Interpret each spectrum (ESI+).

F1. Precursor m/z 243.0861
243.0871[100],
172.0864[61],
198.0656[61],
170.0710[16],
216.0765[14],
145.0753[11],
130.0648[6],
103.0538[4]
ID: lumichrome, C12H10N4O2, [M+H]+, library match (level 2). SMILES Cc1cc2nc3[nH]c(=O)[nH]c(=O)c3nc2cc1C Stereochemistry is not determined. (Organoheterocyclic compounds / Pteridines and derivatives). Retention time: 324 s.
Peaks: m/z 103.0538 C8H7+; m/z 130.0648 C9H8N+; m/z 145.0753 C9H9N2+ loss of C3H2N2O2; m/z 170.0710 C10H8N3+ loss of C2H3NO2; m/z 172.0864 C10H10N3+ loss of C2HNO2; m/z 198.0656 C11H8N3O+ loss of CH3NO; m/z 216.0765 C11H10N3O2+ loss of HCN; m/z 243.0871 C12H11N4O2+ (precursor)

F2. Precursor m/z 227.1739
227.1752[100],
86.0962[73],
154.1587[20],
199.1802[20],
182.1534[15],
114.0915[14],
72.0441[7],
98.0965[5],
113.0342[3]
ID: Composition C12H23N2O2+; not identified further. Class: Carboxylic acids and derivatives. Retention time: 349 s.
Peaks: m/z 72.0441 C3H6NO+; m/z 86.0962 C5H12N+; m/z 98.0965 C6H12N+; m/z 114.0915 C6H12NO+; m/z 154.1587 C10H20N+ loss of C2H3NO2; m/z 182.1534 C11H20NO+ loss of CH3NO; m/z 199.1802 C11H23N2O+ loss of CO; m/z 227.1752 C12H23N2O2+ (precursor)

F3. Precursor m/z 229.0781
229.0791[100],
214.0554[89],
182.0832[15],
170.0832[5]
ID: C13H13N2S+; most likely C13H12N2S as [M+H]+. No structure assigned. Retention time: 368 s.
Candidates for C13H12N2S [M+H]+, with the chance of each: 10-methyl-3-phenothiazinamine, CN1c2ccccc2Sc2cc(N)ccc21 (0.18); other (0.82)

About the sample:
Source: Burkholderia multivorans
Mass spectrometer: impact II
Run details: treatment: untreated control; strain: CF1; extract: ethyl acetate; time: 48 h; medium: LB
Dataset: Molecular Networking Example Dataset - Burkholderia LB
